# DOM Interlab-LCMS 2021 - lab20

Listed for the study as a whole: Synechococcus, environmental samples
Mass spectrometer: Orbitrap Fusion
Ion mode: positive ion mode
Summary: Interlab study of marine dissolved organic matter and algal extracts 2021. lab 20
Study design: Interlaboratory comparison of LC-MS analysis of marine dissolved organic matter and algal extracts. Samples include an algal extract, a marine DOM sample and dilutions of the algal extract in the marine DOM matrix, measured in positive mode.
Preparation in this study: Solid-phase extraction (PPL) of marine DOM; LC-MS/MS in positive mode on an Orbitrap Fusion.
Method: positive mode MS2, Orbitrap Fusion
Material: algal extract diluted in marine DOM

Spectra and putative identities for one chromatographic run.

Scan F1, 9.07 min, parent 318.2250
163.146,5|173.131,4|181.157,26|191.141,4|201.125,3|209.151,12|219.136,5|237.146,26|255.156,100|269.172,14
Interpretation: Ion C16H32NO5+, likely [M+NH4]+ of C16H28O5; structure open.
Structure candidates for C16H28O5 [M+NH4]+, most likely first: dimethyl 3-oxotetradecanedioate, COC(=O)CCCCCCCCCCC(=O)CC(=O)OC, p=33%; other, p=67%
Annotated peaks: m/z 163.146 C12H19+ loss of C4H13NO5; m/z 173.131 C13H17+ loss of C3H15NO5; m/z 181.157 C12H21O+ loss of C4H11NO4; m/z 209.151 C13H21O2+ loss of C3H11NO3; m/z 219.136 C14H19O2+ loss of C2H13NO3; m/z 237.146 C14H21O3+ loss of C2H11NO2; m/z 255.156 C14H23O4+ loss of C2H9NO; m/z 269.172 C15H25O4+ loss of CH7NO

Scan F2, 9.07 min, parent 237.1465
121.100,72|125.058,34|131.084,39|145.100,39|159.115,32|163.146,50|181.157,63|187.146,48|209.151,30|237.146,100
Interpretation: The ion is C14H21O3+. Possibly formed in the source.
Annotated peaks: m/z 121.100 C9H13+ loss of C5H8O3; m/z 125.058 C7H9O2+ loss of C7H12O; m/z 131.084 C10H11+ loss of C4H10O3; m/z 145.100 C11H13+ loss of C3H8O3; m/z 159.115 C12H15+ loss of C2H6O3; m/z 163.146 C12H19+ loss of C2H2O3; m/z 181.157 C12H21O+ loss of C2O2; m/z 209.151 C13H21O2+ loss of CO; m/z 237.146 C14H21O3+ (precursor)

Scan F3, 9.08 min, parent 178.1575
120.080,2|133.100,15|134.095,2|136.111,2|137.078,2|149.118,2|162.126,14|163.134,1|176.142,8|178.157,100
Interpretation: Ion C12H20N+, likely [M+H]+ of C12H19N; structure open.
Structure candidates for C12H19N [M+H]+, most likely first: 2,6-Diisopropylaniline, CC(C)c1cccc(C(C)C)c1N, p=31%; other, p=69%
Annotated peaks: m/z 120.080 C8H10N+ loss of C4H10; m/z 133.100 C10H13+ loss of C2H7N; m/z 134.095 C9H12N+ loss of C3H8; m/z 136.111 C9H14N+ loss of C3H6; m/z 149.118 C10H15N+•; m/z 162.126 C11H16N+ loss of CH4; m/z 178.157 C12H20N+ (precursor)

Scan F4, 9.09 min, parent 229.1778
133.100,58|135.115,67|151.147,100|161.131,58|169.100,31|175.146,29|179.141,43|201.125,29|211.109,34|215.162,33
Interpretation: Ion C13H25O3+, likely [M+H]+ of C13H24O3; structure open.
Annotated peaks: m/z 133.100 C10H13+ loss of C3H12O3; m/z 135.115 C10H15+ loss of C3H10O3; m/z 151.147 C11H19+ loss of C2H6O3; m/z 161.131 C12H17+ loss of CH8O3; m/z 175.146 C13H19+ loss of 3 H2O; m/z 179.141 C12H19O+ loss of CH6O2; m/z 215.162 C12H23O3+ loss of CH2

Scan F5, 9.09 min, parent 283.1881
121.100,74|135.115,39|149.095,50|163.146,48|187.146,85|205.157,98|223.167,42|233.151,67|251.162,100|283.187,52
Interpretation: The ion is C16H27O4+.
Annotated peaks: m/z 121.100 C9H13+ loss of C7H14O4; m/z 135.115 C10H15+ loss of C6H12O4; m/z 149.095 C10H13O+ loss of C6H14O3; m/z 163.146 C12H19+ loss of C4H8O4; m/z 187.146 C14H19+ loss of C2H8O4; m/z 205.157 C14H21O+ loss of C2H6O3; m/z 223.167 C14H23O2+ loss of C2H4O2; m/z 233.151 C15H21O2+ loss of CH6O2; m/z 251.162 C15H23O3+ loss of CH4O; m/z 283.187 C16H27O4+ (precursor)

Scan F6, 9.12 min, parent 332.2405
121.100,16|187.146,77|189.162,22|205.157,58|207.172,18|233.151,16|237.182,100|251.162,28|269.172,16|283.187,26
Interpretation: The ion is C17H34NO5+.
Annotated peaks: m/z 121.100 C9H13+; m/z 187.146 C14H19+ loss of C3H15NO5; m/z 189.162 C14H21+ loss of C3H13NO5; m/z 205.157 C14H21O+ loss of C3H13NO4; m/z 207.172 C14H23O+ loss of C3H11NO4; m/z 233.151 C15H21O2+ loss of C2H13NO3; m/z 237.182 C15H25O2+ loss of C2H9NO3; m/z 251.162 C15H23O3+ loss of C2H11NO2; m/z 269.172 C15H25O4+ loss of C2H9NO; m/z 283.187 C16H27O4+ loss of CH7NO

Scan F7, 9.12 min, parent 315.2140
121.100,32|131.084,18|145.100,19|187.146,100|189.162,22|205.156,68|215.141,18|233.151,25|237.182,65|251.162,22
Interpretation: Ion C17H31O5+, likely [M+H]+ of C17H30O5; structure open.
Annotated peaks: m/z 121.100 C9H13+ loss of C8H18O5; m/z 131.084 C10H11+ loss of C7H20O5; m/z 145.100 C11H13+ loss of C6H18O5; m/z 187.146 C14H19+ loss of C3H12O5; m/z 189.162 C14H21+ loss of C3H10O5; m/z 205.156 C14H21O+ loss of C3H10O4; m/z 215.141 C15H19O+ loss of C2H12O4; m/z 233.151 C15H21O2+ loss of C2H10O3; m/z 237.182 C15H25O2+ loss of C2H6O3; m/z 251.162 C15H23O3+ loss of C2H8O2

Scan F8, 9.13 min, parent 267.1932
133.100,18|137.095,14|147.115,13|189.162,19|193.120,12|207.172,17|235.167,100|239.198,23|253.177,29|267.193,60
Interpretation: The ion is C16H27O3+.
Annotated peaks: m/z 133.100 C10H13+ loss of C6H14O3; m/z 137.095 C9H13O+ loss of C7H14O2; m/z 147.115 C11H15+ loss of C5H12O3; m/z 189.162 C14H21+ loss of C2H6O3; m/z 193.120 C12H17O2+ loss of C4H10O; m/z 207.172 C14H23O+ loss of C2H4O2; m/z 235.167 C15H23O2+ loss of CH4O; m/z 239.198 C15H27O2+ loss of CO; m/z 253.177 C15H25O3+ loss of CH2; m/z 267.193 C16H27O3+ (precursor)

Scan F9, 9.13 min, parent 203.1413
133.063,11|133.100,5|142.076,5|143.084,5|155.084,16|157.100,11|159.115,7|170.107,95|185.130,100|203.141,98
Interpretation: The ion is C14H19O+.
Annotated peaks: m/z 133.063 C9H9O+ loss of C5H10; m/z 133.100 C10H13+ loss of C4H6O; m/z 143.084 C11H11+ loss of C3H8O; m/z 155.084 C12H11+ loss of C2H8O; m/z 157.100 C12H13+ loss of C2H6O; m/z 159.115 C12H15+ loss of C2H4O; m/z 170.107 C13H14+•; m/z 185.130 C14H17+ loss of H2O; m/z 203.141 C14H19O+ (precursor)

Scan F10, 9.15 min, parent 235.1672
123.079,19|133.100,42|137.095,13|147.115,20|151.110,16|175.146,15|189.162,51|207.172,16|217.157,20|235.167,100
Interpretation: The ion is C15H23O2+.
Annotated peaks: m/z 123.079 C8H11O+ loss of C7H12O; m/z 133.100 C10H13+ loss of C5H10O2; m/z 137.095 C9H13O+ loss of C6H10O; m/z 147.115 C11H15+ loss of C4H8O2; m/z 151.110 C10H15O+ loss of C5H8O; m/z 175.146 C13H19+ loss of C2H4O2; m/z 189.162 C14H21+ loss of CH2O2; m/z 207.172 C14H23O+ loss of CO; m/z 217.157 C15H21O+ loss of H2O; m/z 235.167 C15H23O2+ (precursor)

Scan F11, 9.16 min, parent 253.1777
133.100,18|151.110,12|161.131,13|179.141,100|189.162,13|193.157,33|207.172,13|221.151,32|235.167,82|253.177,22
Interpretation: Level 3: related to the [M+H]+ ion of Terrecyclic Acid, C=C1C(=O)CC2C3CCC(C(=O)O)C12CC3(C)C, with +H4 (+4.0313 Da). Ion C15H25O3+, neutral C15H24O3. Treat the relationship as a lead only. Possibly an in-source product of F8.
Annotated peaks: m/z 133.100 C10H13+ loss of C5H12O3; m/z 151.110 C10H15O+ loss of C5H10O2; m/z 161.131 C12H17+ loss of C3H8O3; m/z 179.141 C12H19O+ loss of C3H6O2; m/z 189.162 C14H21+ loss of CH2O2 + H2O; m/z 193.157 C13H21O+ loss of C2H4O2; m/z 207.172 C14H23O+ loss of CH2O2; m/z 221.151 C14H21O2+ loss of CH4O; m/z 235.167 C15H23O2+ loss of H2O; m/z 253.177 C15H25O3+ (precursor)

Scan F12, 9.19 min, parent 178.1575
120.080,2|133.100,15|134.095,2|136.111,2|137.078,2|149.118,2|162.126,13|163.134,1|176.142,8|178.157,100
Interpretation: Ion C12H20N+, likely [M+H]+ of C12H19N; structure open. Likely class: Benzene and substituted derivatives.
Structure candidates for C12H19N [M+H]+, most likely first: 2,6-Diisopropylaniline, CC(C)c1cccc(C(C)C)c1N, p=31%; other, p=69%
Annotated peaks: m/z 120.080 C8H10N+ loss of C4H10; m/z 133.100 C10H13+ loss of C2H7N; m/z 134.095 C9H12N+ loss of C3H8; m/z 136.111 C9H14N+ loss of C3H6; m/z 149.118 C10H15N+•; m/z 162.126 C11H16N+ loss of CH4; m/z 178.157 C12H20N+ (precursor)

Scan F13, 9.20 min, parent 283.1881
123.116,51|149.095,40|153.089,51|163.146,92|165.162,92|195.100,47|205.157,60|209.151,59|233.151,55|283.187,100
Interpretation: Best ion formula, uncertain: C16H27O4+.
Annotated peaks: m/z 123.116 C9H15+ loss of C7H12O4; m/z 149.095 C10H13O+ loss of C6H14O3; m/z 153.089 C9H13O2+ loss of C7H14O2; m/z 163.146 C12H19+ loss of C4H8O4; m/z 165.162 C12H21+ loss of C4H6O4; m/z 195.100 C11H15O3+ loss of C5H12O; m/z 205.157 C14H21O+ loss of C2H6O3; m/z 209.151 C13H21O2+ loss of C3H6O2; m/z 233.151 C15H21O2+ loss of CH6O2; m/z 283.187 C16H27O4+ (precursor)

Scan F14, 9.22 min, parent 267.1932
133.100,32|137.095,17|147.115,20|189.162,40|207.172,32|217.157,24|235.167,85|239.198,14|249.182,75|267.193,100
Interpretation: Level 3: related to the [M+H]+ ion of Methyl jasmonate, CCC=CCC1C(=O)CCC1CC(=O)OC, with +C3H6 (+42.0470 Da). So [M+H]+ of C16H26O3. The scaffold is a hypothesis.
Annotated peaks: m/z 133.100 C10H13+ loss of C6H14O3; m/z 137.095 C9H13O+ loss of C7H14O2; m/z 147.115 C11H15+ loss of C5H12O3; m/z 189.162 C14H21+ loss of C2H6O3; m/z 207.172 C14H23O+ loss of C2H4O2; m/z 217.157 C15H21O+ loss of CH6O2; m/z 235.167 C15H23O2+ loss of CH4O; m/z 249.182 C16H25O2+ loss of H2O; m/z 267.193 C16H27O3+ (precursor)

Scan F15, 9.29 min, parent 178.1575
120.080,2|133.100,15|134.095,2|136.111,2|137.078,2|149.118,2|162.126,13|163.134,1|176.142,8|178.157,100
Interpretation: Ion C12H20N+, likely [M+H]+ of C12H19N; structure open. Likely class: Benzene and substituted derivatives.
Structure candidates for C12H19N [M+H]+, most likely first: 2,6-Diisopropylaniline, CC(C)c1cccc(C(C)C)c1N, p=31%; other, p=69%
Annotated peaks: m/z 120.080 C8H10N+ loss of C4H10; m/z 133.100 C10H13+ loss of C2H7N; m/z 134.095 C9H12N+ loss of C3H8; m/z 136.111 C9H14N+ loss of C3H6; m/z 149.118 C10H15N+•; m/z 162.126 C11H16N+ loss of CH4; m/z 178.157 C12H20N+ (precursor)

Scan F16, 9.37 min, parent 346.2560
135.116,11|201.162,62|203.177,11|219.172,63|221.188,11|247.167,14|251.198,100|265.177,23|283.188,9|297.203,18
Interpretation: The ion is C18H36NO5+.
Annotated peaks: m/z 135.116 C10H15+; m/z 201.162 C15H21+ loss of C3H15NO5; m/z 203.177 C15H23+ loss of C3H13NO5; m/z 219.172 C15H23O+ loss of C3H13NO4; m/z 221.188 C15H25O+ loss of C3H11NO4; m/z 247.167 C16H23O2+ loss of C2H13NO3; m/z 251.198 C16H27O2+ loss of C2H9NO3; m/z 265.177 C16H25O3+ loss of C2H11NO2; m/z 283.188 C16H27O4+ loss of C2H9NO; m/z 297.203 C17H29O4+ loss of CH7NO

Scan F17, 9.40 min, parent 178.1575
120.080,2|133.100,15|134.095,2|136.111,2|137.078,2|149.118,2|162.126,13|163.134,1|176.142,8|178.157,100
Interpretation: Ion C12H20N+, likely [M+H]+ of C12H19N; structure open.
Structure candidates for C12H19N [M+H]+, most likely first: 2,6-Diisopropylaniline, CC(C)c1cccc(C(C)C)c1N, p=31%; other, p=69%
Annotated peaks: m/z 120.080 C8H10N+ loss of C4H10; m/z 133.100 C10H13+ loss of C2H7N; m/z 134.095 C9H12N+ loss of C3H8; m/z 136.111 C9H14N+ loss of C3H6; m/z 149.118 C10H15N+•; m/z 162.126 C11H16N+ loss of CH4; m/z 178.157 C12H20N+ (precursor)

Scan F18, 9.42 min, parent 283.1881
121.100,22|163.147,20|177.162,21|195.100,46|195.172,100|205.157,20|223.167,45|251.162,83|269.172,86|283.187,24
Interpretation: The ion is C16H27O4+.
Annotated peaks: m/z 121.100 C9H13+ loss of C7H14O4; m/z 163.147 C12H19+ loss of C4H8O4; m/z 177.162 C13H21+ loss of C3H6O4; m/z 195.100 C11H15O3+ loss of C5H12O; m/z 195.172 C13H23O+ loss of C3H4O3; m/z 205.157 C14H21O+ loss of C2H6O3; m/z 223.167 C14H23O2+ loss of C2H4O2; m/z 251.162 C15H23O3+ loss of CH4O; m/z 269.172 C15H25O4+ loss of CH2; m/z 283.187 C16H27O4+ (precursor)

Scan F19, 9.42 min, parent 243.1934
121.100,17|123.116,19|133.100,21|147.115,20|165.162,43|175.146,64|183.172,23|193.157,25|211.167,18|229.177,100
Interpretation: Ion C14H27O3+, likely [M+H]+ of C14H26O3; structure open.
Annotated peaks: m/z 121.100 C9H13+ loss of C5H14O3; m/z 123.116 C9H15+ loss of C5H12O3; m/z 133.100 C10H13+ loss of C4H14O3; m/z 147.115 C11H15+ loss of C3H12O3; m/z 165.162 C12H21+ loss of C2H6O3; m/z 175.146 C13H19+ loss of CH8O3; m/z 183.172 C12H23O+ loss of C2H4O2; m/z 193.157 C13H21O+ loss of CH6O2; m/z 211.167 C13H23O2+ loss of CH4O; m/z 229.177 C13H25O3+ loss of CH2

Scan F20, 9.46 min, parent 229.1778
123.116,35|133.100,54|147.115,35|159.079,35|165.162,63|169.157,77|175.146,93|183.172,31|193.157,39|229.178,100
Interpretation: The ion is C13H25O3+.
Annotated peaks: m/z 123.116 C9H15+ loss of C4H10O3; m/z 133.100 C10H13+ loss of C3H12O3; m/z 147.115 C11H15+ loss of C2H10O3; m/z 165.162 C12H21+ loss of CH2O2 + H2O; m/z 169.157 C11H21O+ loss of C2H4O2; m/z 175.146 C13H19+ loss of 3 H2O; m/z 183.172 C12H23O+ loss of CH2O2; m/z 193.157 C13H21O+ loss of 2 H2O; m/z 229.178 C13H25O3+ (precursor)

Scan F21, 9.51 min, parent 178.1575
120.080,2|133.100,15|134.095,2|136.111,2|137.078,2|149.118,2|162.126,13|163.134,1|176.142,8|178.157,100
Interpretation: Ion C12H20N+, likely [M+H]+ of C12H19N; structure open. Likely class: Benzene and substituted derivatives.
Structure candidates for C12H19N [M+H]+, most likely first: 2,6-Diisopropylaniline, CC(C)c1cccc(C(C)C)c1N, p=31%; other, p=69%
Annotated peaks: m/z 120.080 C8H10N+ loss of C4H10; m/z 133.100 C10H13+ loss of C2H7N; m/z 134.095 C9H12N+ loss of C3H8; m/z 136.111 C9H14N+ loss of C3H6; m/z 149.118 C10H15N+•; m/z 162.126 C11H16N+ loss of CH4; m/z 178.157 C12H20N+ (precursor)

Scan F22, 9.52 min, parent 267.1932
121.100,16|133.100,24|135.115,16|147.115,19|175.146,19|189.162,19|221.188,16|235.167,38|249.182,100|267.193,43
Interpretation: The ion is C16H27O3+.
Annotated peaks: m/z 121.100 C9H13+ loss of C7H14O3; m/z 133.100 C10H13+ loss of C6H14O3; m/z 135.115 C10H15+ loss of C6H12O3; m/z 147.115 C11H15+ loss of C5H12O3; m/z 175.146 C13H19+ loss of C3H8O3; m/z 189.162 C14H21+ loss of C2H6O3; m/z 221.188 C15H25O+ loss of CH2O2; m/z 235.167 C15H23O2+ loss of CH4O; m/z 249.182 C16H25O2+ loss of H2O; m/z 267.193 C16H27O3+ (precursor)

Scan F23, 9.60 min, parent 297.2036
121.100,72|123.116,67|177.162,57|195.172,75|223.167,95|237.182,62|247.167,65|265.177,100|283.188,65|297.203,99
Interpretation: The ion is C17H29O4+.
Annotated peaks: m/z 121.100 C9H13+ loss of C8H16O4; m/z 123.116 C9H15+ loss of C8H14O4; m/z 177.162 C13H21+ loss of C4H8O4; m/z 195.172 C13H23O+ loss of C4H6O3; m/z 223.167 C14H23O2+ loss of C3H6O2; m/z 237.182 C15H25O2+ loss of C2H4O2; m/z 247.167 C16H23O2+ loss of CH6O2; m/z 265.177 C16H25O3+ loss of CH4O; m/z 283.188 C16H27O4+ loss of CH2; m/z 297.203 C17H29O4+ (precursor)

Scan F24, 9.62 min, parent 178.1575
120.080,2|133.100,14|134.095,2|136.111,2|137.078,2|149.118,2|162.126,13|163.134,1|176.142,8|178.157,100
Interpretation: Ion C12H20N+, likely [M+H]+ of C12H19N; structure open.
Structure candidates for C12H19N [M+H]+, most likely first: 2,6-Diisopropylaniline, CC(C)c1cccc(C(C)C)c1N, p=31%; other, p=69%
Annotated peaks: m/z 120.080 C8H10N+ loss of C4H10; m/z 133.100 C10H13+ loss of C2H7N; m/z 134.095 C9H12N+ loss of C3H8; m/z 136.111 C9H14N+ loss of C3H6; m/z 149.118 C10H15N+•; m/z 162.126 C11H16N+ loss of CH4; m/z 178.157 C12H20N+ (precursor)

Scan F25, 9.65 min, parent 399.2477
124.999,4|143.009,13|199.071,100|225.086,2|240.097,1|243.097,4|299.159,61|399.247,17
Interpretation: Level 2: Tri(butoxyethyl)phosphate | C18H39O7P | [M+H]+ | CCCCOCCOP(=O)(OCCOCCCC)OCCOCCCC The isomer CCCCOC(C)OP(=O)(OC(C)OCCCC)OC(C)OCCCC fits about as well.
Annotated peaks: m/z 124.999 C2H6O4P+; m/z 143.009 C2H8O5P+; m/z 199.071 C6H16O5P+; m/z 225.086 C8H18O5P+ loss of C10H22O2; m/z 243.097 C8H20O6P+ loss of C10H20O; m/z 299.159 C12H28O6P+ loss of C6H12O; m/z 399.247 C18H40O7P+ (precursor)

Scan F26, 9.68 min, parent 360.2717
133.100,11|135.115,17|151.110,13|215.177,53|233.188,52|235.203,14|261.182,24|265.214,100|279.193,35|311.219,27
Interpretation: The ion is C19H38NO5+.
Annotated peaks: m/z 133.100 C10H13+; m/z 135.115 C10H15+; m/z 151.110 C10H15O+; m/z 215.177 C16H23+ loss of C3H15NO5; m/z 233.188 C16H25O+ loss of C3H13NO4; m/z 235.203 C16H27O+ loss of C3H11NO4; m/z 261.182 C17H25O2+ loss of C2H13NO3; m/z 265.214 C17H29O2+ loss of C2H9NO3; m/z 279.193 C17H27O3+ loss of C2H11NO2; m/z 311.219 C18H31O4+ loss of CH7NO

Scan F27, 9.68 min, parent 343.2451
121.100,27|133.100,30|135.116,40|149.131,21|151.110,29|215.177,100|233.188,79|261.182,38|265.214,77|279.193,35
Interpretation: Ion C19H35O5+, likely [M+H]+ of C19H34O5; structure open.
Annotated peaks: m/z 121.100 C9H13+; m/z 133.100 C10H13+; m/z 135.116 C10H15+; m/z 149.131 C11H17+ loss of C8H18O5; m/z 151.110 C10H15O+ loss of C9H20O4; m/z 215.177 C16H23+ loss of C3H12O5; m/z 233.188 C16H25O+ loss of C3H10O4; m/z 261.182 C17H25O2+ loss of C2H10O3; m/z 265.214 C17H29O2+ loss of C2H6O3; m/z 279.193 C17H27O3+ loss of C2H8O2

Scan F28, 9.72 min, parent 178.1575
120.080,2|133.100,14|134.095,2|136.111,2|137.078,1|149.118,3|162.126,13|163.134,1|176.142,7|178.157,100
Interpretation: The ion is C12H20N+.
Annotated peaks: m/z 120.080 C8H10N+ loss of C4H10; m/z 133.100 C10H13+ loss of C2H7N; m/z 134.095 C9H12N+ loss of C3H8; m/z 136.111 C9H14N+ loss of C3H6; m/z 149.118 C10H15N+•; m/z 162.126 C11H16N+ loss of CH4; m/z 178.157 C12H20N+ (precursor)

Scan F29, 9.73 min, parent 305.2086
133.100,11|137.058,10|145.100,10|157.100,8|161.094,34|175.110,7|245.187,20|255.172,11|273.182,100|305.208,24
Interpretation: The ion is C19H29O3+.
Annotated peaks: m/z 133.100 C10H13+ loss of C9H16O3; m/z 137.058 C8H9O2+ loss of C11H20O; m/z 145.100 C11H13+ loss of C8H16O3; m/z 157.100 C12H13+ loss of C7H16O3; m/z 161.094 C11H13O+ loss of C8H16O2; m/z 175.110 C12H15O+ loss of C7H14O2; m/z 245.187 C17H25O+ loss of C2H4O2; m/z 255.172 C18H23O+ loss of CH6O2; m/z 273.182 C18H25O2+ loss of CH4O; m/z 305.208 C19H29O3+ (precursor)

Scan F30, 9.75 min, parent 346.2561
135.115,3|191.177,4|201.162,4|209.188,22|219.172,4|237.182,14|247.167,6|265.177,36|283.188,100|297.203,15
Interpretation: Ion C18H36NO5+, likely [M+NH4]+ of C18H32O5; structure open.
Annotated peaks: m/z 209.188 C14H25O+ loss of C4H11NO4; m/z 237.182 C15H25O2+ loss of C3H11NO3; m/z 247.167 C16H23O2+ loss of C2H13NO3; m/z 265.177 C16H25O3+ loss of C2H11NO2; m/z 283.188 C16H27O4+ loss of C2H9NO; m/z 297.203 C17H29O4+ loss of CH7NO

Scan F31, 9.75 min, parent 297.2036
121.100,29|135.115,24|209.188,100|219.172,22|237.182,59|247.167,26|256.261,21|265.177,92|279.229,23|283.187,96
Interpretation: The ion is C17H29O4+.
Annotated peaks: m/z 121.100 C9H13+ loss of C8H16O4; m/z 135.115 C10H15+ loss of C7H14O4; m/z 209.188 C14H25O+ loss of C3H4O3; m/z 219.172 C15H23O+ loss of C2H6O3; m/z 237.182 C15H25O2+ loss of C2H4O2; m/z 247.167 C16H23O2+ loss of CH6O2; m/z 265.177 C16H25O3+ loss of CH4O; m/z 283.187 C16H27O4+ loss of CH2

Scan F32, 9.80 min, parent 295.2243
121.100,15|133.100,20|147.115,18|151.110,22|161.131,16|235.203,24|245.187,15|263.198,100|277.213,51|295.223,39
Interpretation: The ion is C18H31O3+.
Annotated peaks: m/z 121.100 C9H13+ loss of C9H18O3; m/z 133.100 C10H13+ loss of C8H18O3; m/z 147.115 C11H15+ loss of C7H16O3; m/z 151.110 C10H15O+ loss of C8H16O2; m/z 161.131 C12H17+ loss of C6H14O3; m/z 235.203 C16H27O+ loss of C2H4O2; m/z 245.187 C17H25O+ loss of CH6O2; m/z 263.198 C17H27O2+ loss of CH4O; m/z 277.213 C18H29O2+ loss of H2O; m/z 295.223 C18H31O3+ (precursor)

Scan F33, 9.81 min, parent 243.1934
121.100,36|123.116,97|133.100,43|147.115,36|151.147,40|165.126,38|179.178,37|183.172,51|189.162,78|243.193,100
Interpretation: Ion C14H27O3+, likely [M+H]+ of C14H26O3; structure open.
Annotated peaks: m/z 121.100 C9H13+ loss of C5H14O3; m/z 123.116 C9H15+ loss of C5H12O3; m/z 133.100 C10H13+ loss of C4H14O3; m/z 147.115 C11H15+ loss of C3H12O3; m/z 151.147 C11H19+ loss of C3H8O3; m/z 165.126 C11H17O+ loss of C3H10O2; m/z 179.178 C13H23+ loss of CH2O2 + H2O; m/z 183.172 C12H23O+ loss of C2H4O2; m/z 189.162 C14H21+ loss of 3 H2O; m/z 243.193 C14H27O3+ (precursor)

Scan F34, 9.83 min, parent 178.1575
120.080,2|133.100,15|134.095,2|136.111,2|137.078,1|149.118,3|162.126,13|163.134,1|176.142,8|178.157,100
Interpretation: Ion C12H20N+, likely [M+H]+ of C12H19N; structure open.
Structure candidates for C12H19N [M+H]+, most likely first: 2,6-Diisopropylaniline, CC(C)c1cccc(C(C)C)c1N, p=31%; other, p=69%
Annotated peaks: m/z 120.080 C8H10N+ loss of C4H10; m/z 133.100 C10H13+ loss of C2H7N; m/z 134.095 C9H12N+ loss of C3H8; m/z 136.111 C9H14N+ loss of C3H6; m/z 149.118 C10H15N+•; m/z 162.126 C11H16N+ loss of CH4; m/z 178.157 C12H20N+ (precursor)

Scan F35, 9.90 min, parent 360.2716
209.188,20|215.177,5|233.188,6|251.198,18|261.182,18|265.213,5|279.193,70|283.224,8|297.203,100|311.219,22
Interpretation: Ion C19H38NO5+, likely [M+NH4]+ of C19H34O5; structure open.
Annotated peaks: m/z 209.188 C14H25O+ loss of C5H13NO4; m/z 215.177 C16H23+ loss of C3H15NO5; m/z 233.188 C16H25O+ loss of C3H13NO4; m/z 251.198 C16H27O2+ loss of C3H11NO3; m/z 261.182 C17H25O2+ loss of C2H13NO3; m/z 265.213 C17H29O2+ loss of C2H9NO3; m/z 279.193 C17H27O3+ loss of C2H11NO2; m/z 283.224 C17H31O3+ loss of C2H7NO2; m/z 297.203 C17H29O4+ loss of C2H9NO; m/z 311.219 C18H31O4+ loss of CH7NO

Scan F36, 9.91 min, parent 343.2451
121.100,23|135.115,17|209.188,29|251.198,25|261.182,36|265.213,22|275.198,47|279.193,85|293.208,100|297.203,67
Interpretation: Ion C19H35O5+, likely [M+H]+ of C19H34O5; structure open.
Annotated peaks: m/z 121.100 C9H13+; m/z 135.115 C10H15+; m/z 209.188 C14H25O+ loss of C5H10O4; m/z 251.198 C16H27O2+ loss of C3H8O3; m/z 261.182 C17H25O2+ loss of C2H10O3; m/z 265.213 C17H29O2+ loss of C2H6O3; m/z 275.198 C18H27O2+ loss of CH8O3; m/z 279.193 C17H27O3+ loss of C2H8O2; m/z 293.208 C18H29O3+ loss of CH6O2; m/z 297.203 C17H29O4+ loss of C2H6O

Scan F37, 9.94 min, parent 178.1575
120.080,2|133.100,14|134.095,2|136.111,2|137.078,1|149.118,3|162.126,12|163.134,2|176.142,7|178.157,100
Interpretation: Ion C12H20N+, likely [M+H]+ of C12H19N; structure open. Likely class: Benzene and substituted derivatives.
Structure candidates for C12H19N [M+H]+, most likely first: 2,6-Diisopropylaniline, CC(C)c1cccc(C(C)C)c1N, p=31%; other, p=69%
Annotated peaks: m/z 120.080 C8H10N+ loss of C4H10; m/z 133.100 C10H13+ loss of C2H7N; m/z 134.095 C9H12N+ loss of C3H8; m/z 136.111 C9H14N+ loss of C3H6; m/z 149.118 C10H15N+•; m/z 162.126 C11H16N+ loss of CH4; m/z 163.134 C11H17N+•; m/z 178.157 C12H20N+ (precursor)

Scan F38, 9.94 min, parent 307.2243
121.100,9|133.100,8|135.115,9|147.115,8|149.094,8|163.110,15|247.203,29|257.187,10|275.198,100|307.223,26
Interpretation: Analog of 8-[3-oxo-2-[(E)-pent-2-enyl]cyclopenten-1-yl]octanoic acid (CCC=CCC1=C(CCCCCCCC(=O)O)CCC1=O); mass difference +14.0157, +CH2. Likely C19H30O3, observed as [M+H]+. The scaffold is a hypothesis.
Annotated peaks: m/z 121.100 C9H13+ loss of C10H18O3; m/z 133.100 C10H13+ loss of C9H18O3; m/z 135.115 C10H15+ loss of C9H16O3; m/z 147.115 C11H15+ loss of C8H16O3; m/z 149.094 C10H13O+ loss of C9H18O2; m/z 163.110 C11H15O+ loss of C8H16O2; m/z 247.203 C17H27O+ loss of C2H4O2; m/z 257.187 C18H25O+ loss of CH6O2; m/z 275.198 C18H27O2+ loss of CH4O; m/z 307.223 C19H31O3+ (precursor)
